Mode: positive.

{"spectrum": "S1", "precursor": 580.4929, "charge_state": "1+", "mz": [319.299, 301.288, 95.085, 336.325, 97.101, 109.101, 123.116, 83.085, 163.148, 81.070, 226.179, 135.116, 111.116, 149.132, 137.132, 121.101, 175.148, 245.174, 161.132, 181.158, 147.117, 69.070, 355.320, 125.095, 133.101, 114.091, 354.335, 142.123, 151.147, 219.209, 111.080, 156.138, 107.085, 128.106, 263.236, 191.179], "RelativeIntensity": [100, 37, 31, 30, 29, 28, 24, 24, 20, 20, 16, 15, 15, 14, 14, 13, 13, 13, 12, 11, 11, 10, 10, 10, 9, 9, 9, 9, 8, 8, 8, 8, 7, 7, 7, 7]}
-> Best ion formula, uncertain: C35H66NO5+. Observed at 659 s.
Peaks:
  69.070 C5H9+
  81.070 C6H9+
  83.085 C6H11+
  95.085 C7H11+
  97.101 C7H13+
  107.085 C8H11+
  109.101 C8H13+
  111.080 C7H11O+
  111.116 C8H15+
  114.091 C6H12NO+
  121.101 C9H13+
  123.116 C9H15+
  125.095 C8H13O+
  128.106 C7H14NO+
  133.101 C10H13+
  135.116 C10H15+
  137.132 C10H17+
  142.123 C8H16NO+
  147.117 C11H15+
  149.132 C11H17+
  151.147 C11H19+
  156.138 C9H18NO+
  161.132 C12H17+
  163.148 C12H19+
  175.148 C13H19+
  181.158 C12H21O+
  191.179 C14H23+
  219.209 C16H27+
  226.179 C13H24NO2+
  245.174 C13H25O4+
  263.236 C18H31O+
  301.288 C22H37+
  319.299 C22H39O+
  336.325 C22H42NO+
  354.335 C22H44NO2+
  355.320 C22H43O3+

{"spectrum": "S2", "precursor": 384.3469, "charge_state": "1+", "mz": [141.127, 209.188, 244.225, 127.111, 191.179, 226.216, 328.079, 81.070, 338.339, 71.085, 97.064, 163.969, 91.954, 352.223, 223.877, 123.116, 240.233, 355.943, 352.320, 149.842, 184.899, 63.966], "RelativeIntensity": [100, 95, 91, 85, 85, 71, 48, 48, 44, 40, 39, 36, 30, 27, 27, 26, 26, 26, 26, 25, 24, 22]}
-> Ion formula C23H46NO3+; adduct and structure open. Observed at 662 s.
Structure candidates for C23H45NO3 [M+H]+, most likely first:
  11% (14-amino-14-oxotetradecyl) nonanoate, CCCCCCCCC(=O)OCCCCCCCCCCCCCC(N)=O
  10% Serinolamide A, CCCCCCCCCCCCCC=CCCC(=O)N(C)C(CO)COC
  79% something else
Peaks:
  71.085 C5H11+
  81.070 C6H9+
  97.064 C6H9O+
  123.116 C9H15+
  127.111 C8H15O+
  141.127 C9H17O+
  191.179 C14H23+
  209.188 C14H25O+
  226.216 C14H28NO+
  244.225 C14H30NO2+
  338.339 C22H44NO+ (CH2O2 lost)
  352.320 C22H42NO2+ (CH4O lost)

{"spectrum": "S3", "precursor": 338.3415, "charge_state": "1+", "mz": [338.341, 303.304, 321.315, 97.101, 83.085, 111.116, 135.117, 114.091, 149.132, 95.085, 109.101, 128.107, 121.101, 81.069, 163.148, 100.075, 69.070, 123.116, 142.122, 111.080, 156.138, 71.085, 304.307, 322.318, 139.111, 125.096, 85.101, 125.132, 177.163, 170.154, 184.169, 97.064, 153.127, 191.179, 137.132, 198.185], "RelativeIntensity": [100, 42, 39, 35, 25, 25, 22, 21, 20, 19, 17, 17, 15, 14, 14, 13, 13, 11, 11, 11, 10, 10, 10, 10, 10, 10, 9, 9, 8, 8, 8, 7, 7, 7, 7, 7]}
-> Ion formula C22H44NO+; adduct and structure open. Likely class: Fatty Acyls. Observed at 664 s.
Peaks:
  69.070 C5H9+
  71.085 C5H11+
  81.069 C6H9+
  83.085 C6H11+
  85.101 C6H13+
  95.085 C7H11+
  97.064 C6H9O+
  97.101 C7H13+
  100.075 C5H10NO+
  109.101 C8H13+
  111.080 C7H11O+
  111.116 C8H15+
  114.091 C6H12NO+
  121.101 C9H13+
  123.116 C9H15+
  125.096 C8H13O+
  125.132 C9H17+
  128.107 C7H14NO+
  135.117 C10H15+
  137.132 C10H17+
  139.111 C9H15O+
  142.122 C8H16NO+
  149.132 C11H17+
  153.127 C10H17O+
  156.138 C9H18NO+
  163.148 C12H19+
  170.154 C10H20NO+
  177.163 C13H21+
  184.169 C11H22NO+
  198.185 C12H24NO+
  303.304 C22H39+ (H2O + NH3 lost)
  321.315 C22H41O+ (NH3 lost)
  338.341 precursor

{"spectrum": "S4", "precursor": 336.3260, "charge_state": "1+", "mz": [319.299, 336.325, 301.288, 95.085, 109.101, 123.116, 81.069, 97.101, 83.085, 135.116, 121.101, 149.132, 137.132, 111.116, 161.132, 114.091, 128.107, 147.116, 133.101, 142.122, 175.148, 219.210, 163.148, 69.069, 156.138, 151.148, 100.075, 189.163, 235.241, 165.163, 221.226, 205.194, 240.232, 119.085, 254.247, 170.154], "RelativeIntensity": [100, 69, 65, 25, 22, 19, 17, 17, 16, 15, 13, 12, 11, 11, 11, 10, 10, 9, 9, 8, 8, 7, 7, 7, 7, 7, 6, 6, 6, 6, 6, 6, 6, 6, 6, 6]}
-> Ion formula C22H42NO+; adduct and structure open. Observed at 680 s.
Peaks:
  69.069 C5H9+
  81.069 C6H9+
  83.085 C6H11+
  95.085 C7H11+
  97.101 C7H13+
  100.075 C5H10NO+
  109.101 C8H13+
  111.116 C8H15+
  114.091 C6H12NO+
  119.085 C9H11+
  121.101 C9H13+
  123.116 C9H15+
  128.107 C7H14NO+
  133.101 C10H13+
  135.116 C10H15+
  137.132 C10H17+
  142.122 C8H16NO+
  147.116 C11H15+
  149.132 C11H17+
  151.148 C11H19+
  156.138 C9H18NO+
  161.132 C12H17+
  163.148 C12H19+
  165.163 C12H21+
  170.154 C10H20NO+
  175.148 C13H19+
  205.194 C15H25+
  219.210 C16H27+
  221.226 C16H29+
  235.241 C17H31+
  240.232 C15H30NO+ (C7H12 lost)
  254.247 C16H32NO+ (C6H10 lost)
  301.288 C22H37+ (H2O + NH3 lost)
  319.299 C22H39O+ (NH3 lost)
  336.325 precursor

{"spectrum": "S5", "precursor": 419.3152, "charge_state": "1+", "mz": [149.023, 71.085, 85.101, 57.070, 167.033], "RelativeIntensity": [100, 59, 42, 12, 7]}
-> Formula only (level 4): C26H42O4, [M+H]+. Observed at 702 s.
Peaks:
  57.070 C4H9+
  71.085 C5H11+
  85.101 C6H13+
  149.023 C8H5O3+
  167.033 C8H7O4+

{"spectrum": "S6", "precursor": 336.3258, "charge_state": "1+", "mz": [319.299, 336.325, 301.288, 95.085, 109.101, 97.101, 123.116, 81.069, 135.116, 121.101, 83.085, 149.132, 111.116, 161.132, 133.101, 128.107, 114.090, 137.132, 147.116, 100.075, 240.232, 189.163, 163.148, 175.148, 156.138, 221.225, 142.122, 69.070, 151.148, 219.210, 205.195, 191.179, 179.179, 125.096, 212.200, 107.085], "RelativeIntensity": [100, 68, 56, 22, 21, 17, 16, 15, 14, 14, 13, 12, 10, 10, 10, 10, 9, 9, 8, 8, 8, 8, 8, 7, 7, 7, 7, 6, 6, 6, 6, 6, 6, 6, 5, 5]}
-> Ion formula C22H42NO+; adduct and structure open. Observed at 714 s.
Peaks:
  69.070 C5H9+
  81.069 C6H9+
  83.085 C6H11+
  95.085 C7H11+
  97.101 C7H13+
  100.075 C5H10NO+
  107.085 C8H11+
  109.101 C8H13+
  111.116 C8H15+
  114.090 C6H12NO+
  121.101 C9H13+
  123.116 C9H15+
  125.096 C8H13O+
  128.107 C7H14NO+
  133.101 C10H13+
  135.116 C10H15+
  137.132 C10H17+
  142.122 C8H16NO+
  147.116 C11H15+
  149.132 C11H17+
  151.148 C11H19+
  156.138 C9H18NO+
  161.132 C12H17+
  163.148 C12H19+
  175.148 C13H19+
  179.179 C13H23+
  191.179 C14H23+
  205.195 C15H25+
  212.200 C13H26NO+
  219.210 C16H27+
  221.225 C16H29+
  240.232 C15H30NO+ (C7H12 lost)
  301.288 C22H37+ (H2O + NH3 lost)
  319.299 C22H39O+ (NH3 lost)
  336.325 precursor

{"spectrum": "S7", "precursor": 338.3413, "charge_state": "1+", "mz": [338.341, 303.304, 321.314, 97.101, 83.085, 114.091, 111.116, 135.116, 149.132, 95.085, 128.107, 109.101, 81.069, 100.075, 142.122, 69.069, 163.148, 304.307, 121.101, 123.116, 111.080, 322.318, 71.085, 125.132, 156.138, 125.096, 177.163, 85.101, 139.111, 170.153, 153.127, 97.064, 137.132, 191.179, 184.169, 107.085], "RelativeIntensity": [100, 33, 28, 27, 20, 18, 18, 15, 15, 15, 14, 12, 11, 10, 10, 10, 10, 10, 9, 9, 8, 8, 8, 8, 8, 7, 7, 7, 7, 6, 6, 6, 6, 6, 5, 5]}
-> C22H44NO+; most likely C22H43NO as [M+H]+. No structure assigned. Likely class: Fatty Acyls. Observed at 721 s.
Peaks:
  69.069 C5H9+
  71.085 C5H11+
  81.069 C6H9+
  83.085 C6H11+
  85.101 C6H13+
  95.085 C7H11+
  97.064 C6H9O+
  97.101 C7H13+
  100.075 C5H10NO+
  107.085 C8H11+
  109.101 C8H13+
  111.080 C7H11O+
  111.116 C8H15+
  114.091 C6H12NO+
  121.101 C9H13+
  123.116 C9H15+
  125.096 C8H13O+
  125.132 C9H17+
  128.107 C7H14NO+
  135.116 C10H15+
  137.132 C10H17+
  139.111 C9H15O+
  142.122 C8H16NO+
  149.132 C11H17+
  153.127 C10H17O+
  156.138 C9H18NO+
  163.148 C12H19+
  170.153 C10H20NO+
  177.163 C13H21+
  184.169 C11H22NO+
  303.304 C22H39+ (H2O + NH3 lost)
  321.314 C22H41O+ (NH3 lost)
  338.341 precursor

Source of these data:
Source given for the study: environmental samples
Mass spectrometer: Q Exactive
Sample metadata: setting: Station M, Pacific, deep water (>500 m); material: deep seawater dissolved organic matter
Study: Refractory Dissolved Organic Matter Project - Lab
